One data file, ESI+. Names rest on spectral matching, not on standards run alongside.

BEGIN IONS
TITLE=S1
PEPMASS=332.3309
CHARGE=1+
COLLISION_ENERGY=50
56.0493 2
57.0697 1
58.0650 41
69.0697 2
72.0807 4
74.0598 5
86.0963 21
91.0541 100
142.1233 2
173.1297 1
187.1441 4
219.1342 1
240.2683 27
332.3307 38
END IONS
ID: Ion formula C23H42N+; adduct and structure open. Class: Benzene and substituted derivatives. (p = 1.00). Observed at 5.3 min.
Annotated peaks: 58.0650 = C3H8N+; 86.0963 = C5H12N+; 91.0541 = C7H7+; 240.2683 = C16H34N+; 332.3307 = C23H42N+ precursor

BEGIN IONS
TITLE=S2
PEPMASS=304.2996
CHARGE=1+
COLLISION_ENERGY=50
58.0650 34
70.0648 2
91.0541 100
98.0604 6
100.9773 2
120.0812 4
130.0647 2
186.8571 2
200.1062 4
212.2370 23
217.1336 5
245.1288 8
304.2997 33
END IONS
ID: Ion formula C21H38N+; adduct and structure open. Class: Benzene and substituted derivatives. (p = 1.00). Observed at 5.3 min.
Annotated peaks: 58.0650 = C3H8N+; 91.0541 = C7H7+; 120.0812 = C8H10N+; 212.2370 = C14H30N+; 304.2997 = C21H38N+ precursor

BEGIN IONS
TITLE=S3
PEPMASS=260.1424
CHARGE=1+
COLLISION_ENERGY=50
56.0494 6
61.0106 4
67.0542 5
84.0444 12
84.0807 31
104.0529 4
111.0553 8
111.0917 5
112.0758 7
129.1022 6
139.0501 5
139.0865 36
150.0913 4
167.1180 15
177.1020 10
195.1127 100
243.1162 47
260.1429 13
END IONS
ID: Likely formula C11H21N3O2S ([M+H]+, ion C11H22N3O2S+). (p = 0.87). Observed at 5.3 min.
Annotated peaks: 56.0494 = C3H6N+; 67.0542 = C5H7+; 84.0444 = C4H6NO+; 84.0807 = C5H10N+; 111.0553 = C5H7N2O+; 111.0917 = C6H11N2+; 112.0758 = C6H10NO+; 129.1022 = C6H13N2O+; 139.0501 = C6H7N2O2+; 139.0865 = C7H11N2O+; 150.0913 = C9H12NO+; 167.1180 = C9H15N2O+; 177.1020 = C10H13N2O+; 195.1127 = C10H15N2O2+; 243.1162 = C11H19N2O2S+; 260.1429 = C11H22N3O2S+ precursor

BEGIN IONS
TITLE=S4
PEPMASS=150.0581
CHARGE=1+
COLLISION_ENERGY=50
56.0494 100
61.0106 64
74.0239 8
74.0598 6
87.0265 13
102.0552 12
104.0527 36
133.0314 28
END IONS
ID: [M+H]+ of Methionine (C5H11NO2S); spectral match. NC(CCSC)C(=O)O Stereochemistry is not determined. (Organic acids and derivatives > Carboxylic acids and derivatives). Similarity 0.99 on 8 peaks. Observed at 5.2 min.
Annotated peaks: 56.0494 = C3H6N+; 61.0106 = C2H5S+; 74.0239 = C2H4NO2+; 74.0598 = C3H8NO+; 87.0265 = C4H7S+; 102.0552 = C4H8NO2+; 104.0527 = C4H10NS+; 133.0314 = C5H9O2S+

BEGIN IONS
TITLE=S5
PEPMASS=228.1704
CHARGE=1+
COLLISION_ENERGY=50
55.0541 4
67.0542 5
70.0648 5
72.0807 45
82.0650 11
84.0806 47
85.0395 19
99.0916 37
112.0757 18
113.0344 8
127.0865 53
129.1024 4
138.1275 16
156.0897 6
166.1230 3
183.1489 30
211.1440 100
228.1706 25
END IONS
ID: Ion formula C11H22N3O2+; adduct and structure open. Class: Carboxylic acids and derivatives. (p = 0.97). Observed at 5.3 min.
Annotated peaks: 55.0541 = C4H7+; 67.0542 = C5H7+; 70.0648 = C4H8N+; 72.0807 = C4H10N+; 82.0650 = C5H8N+; 84.0806 = C5H10N+; 85.0395 = C3H5N2O+; 99.0916 = C5H11N2+; 112.0757 = C6H10NO+; 113.0344 = C4H5N2O2+; 127.0865 = C6H11N2O+; 138.1275 = C9H16N+; 183.1489 = C10H19N2O+; 211.1440 = C11H19N2O2+; 228.1706 = C11H22N3O2+ precursor

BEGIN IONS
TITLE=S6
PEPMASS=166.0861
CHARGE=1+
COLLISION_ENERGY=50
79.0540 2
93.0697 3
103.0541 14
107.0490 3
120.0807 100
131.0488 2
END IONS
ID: Phenylalanine, C9H11NO2, [M+H]+, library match (level 2). SMILES NC(Cc1ccccc1)C(=O)O. Class: Organic acids and derivatives / Carboxylic acids and derivatives. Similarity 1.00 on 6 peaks. Observed at 5.3 min.
Annotated peaks: 79.0540 = C6H7+; 93.0697 = C7H9+; 103.0541 = C8H7+; 107.0490 = C7H7O+; 120.0807 = C8H10N+; 131.0488 = C9H7O+

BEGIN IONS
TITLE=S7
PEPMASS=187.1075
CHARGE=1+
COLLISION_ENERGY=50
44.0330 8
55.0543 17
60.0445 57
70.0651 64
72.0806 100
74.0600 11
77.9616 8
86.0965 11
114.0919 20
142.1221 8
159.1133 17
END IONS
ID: Ion formula C8H15N2O3+; adduct and structure open. Class: Carboxylic acids and derivatives. Possibly formed in the source. (p = 1.00). Observed at 5.3 min.
Annotated peaks: 55.0543 = C4H7+; 60.0445 = C2H6NO+; 70.0651 = C4H8N+; 72.0806 = C4H10N+; 74.0600 = C3H8NO+; 86.0965 = C5H12N+; 114.0919 = C6H12NO+; 159.1133 = C7H15N2O2+

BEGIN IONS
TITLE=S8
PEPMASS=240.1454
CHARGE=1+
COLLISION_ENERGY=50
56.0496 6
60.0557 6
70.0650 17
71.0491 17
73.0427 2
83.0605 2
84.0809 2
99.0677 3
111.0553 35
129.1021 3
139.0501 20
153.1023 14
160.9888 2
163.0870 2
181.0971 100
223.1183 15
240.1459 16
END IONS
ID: Likely formula C10H17N5O2 ([M+H]+, ion C10H18N5O2+). (p = 0.85). Observed at 5.3 min.
Annotated peaks: 56.0496 = C3H6N+; 70.0650 = C4H8N+; 71.0491 = C4H7O+; 111.0553 = C5H7N2O+; 139.0501 = C6H7N2O2+; 153.1023 = C8H13N2O+; 181.0971 = C9H13N2O2+; 223.1183 = C10H15N4O2+; 240.1459 = C10H18N5O2+ precursor

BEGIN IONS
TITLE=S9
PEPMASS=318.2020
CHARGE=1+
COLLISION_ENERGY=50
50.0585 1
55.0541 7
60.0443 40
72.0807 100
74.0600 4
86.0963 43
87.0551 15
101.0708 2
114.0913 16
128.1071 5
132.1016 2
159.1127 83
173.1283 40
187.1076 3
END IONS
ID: Likely formula C14H27N3O5 ([M+H]+, ion C14H28N3O5+). Class: Carboxylic acids and derivatives. (p = 1.00). Observed at 5.3 min.
Possible structures for C14H27N3O5 [M+H]+ (probability): Ser-Val-Leu, CC(C)CC(NC(=O)C(NC(=O)C(N)CO)C(C)C)C(=O)O, p=0.12; Ser-Leu-Val, CC(C)CC(NC(=O)C(N)CO)C(=O)NC(C(=O)O)C(C)C, p=0.06; Ser-Val-Ile, CCC(C)C(NC(=O)C(NC(=O)C(N)CO)C(C)C)C(=O)O, p=0.04; not listed, p=0.78
Annotated peaks: 55.0541 = C4H7+; 60.0443 = C2H6NO+; 72.0807 = C4H10N+; 86.0963 = C5H12N+; 87.0551 = C3H7N2O+; 114.0913 = C6H12NO+; 128.1071 = C7H14NO+; 159.1127 = C7H15N2O2+; 173.1283 = C8H17N2O2+

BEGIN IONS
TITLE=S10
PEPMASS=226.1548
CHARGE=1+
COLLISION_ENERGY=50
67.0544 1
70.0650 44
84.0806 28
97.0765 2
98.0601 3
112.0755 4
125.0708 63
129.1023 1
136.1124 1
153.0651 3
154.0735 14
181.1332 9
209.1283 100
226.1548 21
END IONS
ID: Likely formula C11H19N3O2 ([M+H]+, ion C11H20N3O2+). Class: Carboxylic acids and derivatives. (p = 0.83). Observed at 5.3 min.
Possible structures for C11H19N3O2 [M+H]+ (probability): NCCCCC1NC(=O)C2CCCN2C1=O, p=0.30; not listed, p=0.70
Annotated peaks: 70.0650 = C4H8N+; 84.0806 = C5H10N+; 125.0708 = C6H9N2O+; 154.0735 = C7H10N2O2+•; 181.1332 = C10H17N2O+; 209.1283 = C11H17N2O2+; 226.1548 = C11H20N3O2+ precursor

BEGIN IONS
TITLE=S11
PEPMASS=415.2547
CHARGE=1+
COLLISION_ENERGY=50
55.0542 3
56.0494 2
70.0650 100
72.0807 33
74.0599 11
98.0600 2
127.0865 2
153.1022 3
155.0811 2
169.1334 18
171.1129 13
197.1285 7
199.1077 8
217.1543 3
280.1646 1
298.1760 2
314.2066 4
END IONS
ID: Likely formula C19H34N4O6 ([M+H]+, ion C19H35N4O6+). Class: Polypeptides. (p = 1.00). Observed at 5.2 min.
Possible structures for C19H34N4O6 [M+H]+ (probability): CC(C)C(NC(=O)C(NC(=O)C1CCCN1C(=O)C(N)C(C)O)C(C)C)C(=O)O (in silico), p=0.21; not listed, p=0.79
Annotated peaks: 70.0650 = C4H8N+; 72.0807 = C4H10N+; 74.0599 = C3H8NO+; 169.1334 = C9H17N2O+; 171.1129 = C8H15N2O2+; 197.1285 = C10H17N2O2+; 199.1077 = C9H15N2O3+

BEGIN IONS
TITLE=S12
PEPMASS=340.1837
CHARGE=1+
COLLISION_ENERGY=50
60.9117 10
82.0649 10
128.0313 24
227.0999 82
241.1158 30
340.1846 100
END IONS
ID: Likely formula C14H27N3O5 ([M+Na]+, ion C14H27N3NaO5+). (p = 0.98). Observed at 5.3 min.
Annotated peaks: 82.0649 = C5H8N+; 128.0313 = C3H7NNaO3+; 227.0999 = C8H16N2NaO4+; 241.1158 = C9H18N2NaO4+; 340.1846 = C14H27N3NaO5+ precursor

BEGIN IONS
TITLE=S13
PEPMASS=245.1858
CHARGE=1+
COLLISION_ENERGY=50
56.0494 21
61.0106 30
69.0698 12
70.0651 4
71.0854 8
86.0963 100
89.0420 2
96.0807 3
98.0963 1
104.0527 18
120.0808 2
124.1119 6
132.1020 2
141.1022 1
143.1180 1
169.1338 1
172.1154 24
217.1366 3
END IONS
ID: Likely formula C12H24N2O3 ([M+H]+, ion C12H25N2O3+). Class: Carboxylic acids and derivatives. (p = 0.99). Observed at 5.3 min.
Annotated peaks: 56.0494 = C3H6N+; 69.0698 = C5H9+; 70.0651 = C4H8N+; 71.0854 = C5H11+; 86.0963 = C5H12N+; 124.1119 = C8H14N+

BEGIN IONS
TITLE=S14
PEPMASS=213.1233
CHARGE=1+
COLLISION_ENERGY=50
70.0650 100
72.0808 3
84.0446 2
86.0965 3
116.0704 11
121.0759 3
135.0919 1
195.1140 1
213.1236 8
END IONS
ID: Ion formula C10H17N2O3+; adduct and structure open. Class: Carboxylic acids and derivatives. Possibly formed in the source. (p = 1.00). Observed at 5.2 min.
Annotated peaks: 70.0650 = C4H8N+; 116.0704 = C5H10NO2+; 213.1236 = C10H17N2O3+ precursor

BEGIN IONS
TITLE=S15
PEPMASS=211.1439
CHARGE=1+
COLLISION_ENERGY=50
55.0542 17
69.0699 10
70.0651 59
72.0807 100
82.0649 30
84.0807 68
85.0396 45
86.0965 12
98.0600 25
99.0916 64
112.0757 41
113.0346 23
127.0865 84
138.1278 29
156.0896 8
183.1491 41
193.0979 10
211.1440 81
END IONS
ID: Likely formula C11H18N2O2 ([M+H]+, ion C11H19N2O2+). Class: Carboxylic acids and derivatives. (p = 0.95). Observed at 5.3 min.
Annotated peaks: 55.0542 = C4H7+; 69.0699 = C5H9+; 70.0651 = C4H8N+; 72.0807 = C4H10N+; 82.0649 = C5H8N+; 84.0807 = C5H10N+; 85.0396 = C3H5N2O+; 86.0965 = C5H12N+; 98.0600 = C5H8NO+; 99.0916 = C5H11N2+; 112.0757 = C6H10NO+; 113.0346 = C4H5N2O2+; 127.0865 = C6H11N2O+; 138.1278 = C9H16N+; 183.1491 = C10H19N2O+; 211.1440 = C11H19N2O2+ precursor

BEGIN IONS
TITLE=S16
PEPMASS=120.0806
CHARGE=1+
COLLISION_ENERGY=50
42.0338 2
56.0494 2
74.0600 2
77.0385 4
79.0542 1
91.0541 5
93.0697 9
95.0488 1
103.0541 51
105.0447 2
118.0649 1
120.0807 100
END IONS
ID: Ion formula C8H10N+; adduct and structure open. Possibly formed in the source. (p = 1.00). Observed at 5.3 min.
Annotated peaks: 77.0385 = C6H5+; 91.0541 = C7H7+; 93.0697 = C7H9+; 103.0541 = C8H7+; 120.0807 = C8H10N+ precursor

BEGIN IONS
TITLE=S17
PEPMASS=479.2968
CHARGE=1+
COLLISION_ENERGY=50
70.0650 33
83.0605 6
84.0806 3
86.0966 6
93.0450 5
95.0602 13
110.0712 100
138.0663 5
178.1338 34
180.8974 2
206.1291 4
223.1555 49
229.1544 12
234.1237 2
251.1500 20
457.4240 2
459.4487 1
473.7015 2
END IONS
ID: Ion formula C23H39N6O5+; adduct and structure open. Class: Polypeptides. (p = 1.00). Observed at 5.3 min.
Annotated peaks: 70.0650 = C4H8N+; 83.0605 = C4H7N2+; 86.0966 = C5H12N+; 93.0450 = C5H5N2+; 95.0602 = C5H7N2+; 110.0712 = C5H8N3+; 138.0663 = C6H8N3O+; 178.1338 = C10H16N3+; 223.1555 = C11H19N4O+; 229.1544 = C11H21N2O3+; 251.1500 = C12H19N4O2+

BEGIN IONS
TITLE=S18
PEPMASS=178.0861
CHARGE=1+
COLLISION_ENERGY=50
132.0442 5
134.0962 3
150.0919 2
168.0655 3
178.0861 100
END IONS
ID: Ion formula C10H12NO2+; adduct and structure open. (p = 0.98). Observed at 5.3 min.
Annotated peaks: 132.0442 = C8H6NO+; 134.0962 = C9H12N+; 150.0919 = C9H12NO+; 178.0861 = C10H12NO2+ precursor

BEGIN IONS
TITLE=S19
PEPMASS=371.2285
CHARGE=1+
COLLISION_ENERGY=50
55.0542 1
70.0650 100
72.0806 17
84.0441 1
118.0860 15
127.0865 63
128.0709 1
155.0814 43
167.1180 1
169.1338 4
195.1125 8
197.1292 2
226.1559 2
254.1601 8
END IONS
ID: Likely formula C17H30N4O5 ([M+H]+, ion C17H31N4O5+). Class: Polypeptides. (p = 1.00). Observed at 5.3 min.
Possible structures for C17H30N4O5 [M+H]+ (probability): CC(C)C(NC(=O)C(NC(=O)C1CCCN1C(=O)CN)C(C)C)C(=O)O (in silico), p=0.22; not listed, p=0.78
Annotated peaks: 70.0650 = C4H8N+; 72.0806 = C4H10N+; 118.0860 = C5H12NO2+; 127.0865 = C6H11N2O+; 155.0814 = C7H11N2O2+; 169.1338 = C9H17N2O+; 195.1125 = C10H15N2O2+

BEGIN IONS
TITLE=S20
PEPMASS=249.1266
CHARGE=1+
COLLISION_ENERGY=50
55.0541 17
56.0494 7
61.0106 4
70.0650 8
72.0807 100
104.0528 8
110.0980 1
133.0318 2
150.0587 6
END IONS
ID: Level 2: C10H20N2O3S | [M+H]+ | CSCCC(NC(=O)C(N)C(C)C)C(=O)O. Compound class: Carboxylic acids and derivatives. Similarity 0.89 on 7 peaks. Observed at 5.3 min.
Annotated peaks: 55.0541 = C4H7+; 56.0494 = C3H6N+; 70.0650 = C4H8N+; 72.0807 = C4H10N+ valine immonium; 104.0528 = C4H10NS+; 133.0318 = C5H9O2S+; 150.0587 = C5H12NO2S+

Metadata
Sample origin: Escherichia coli
MS platform: Thermo Orbitrap Exploris 240
Strain: clinical isolate
Time: 2 h
Material: culture supernatant
Treatment: untreated growth control
This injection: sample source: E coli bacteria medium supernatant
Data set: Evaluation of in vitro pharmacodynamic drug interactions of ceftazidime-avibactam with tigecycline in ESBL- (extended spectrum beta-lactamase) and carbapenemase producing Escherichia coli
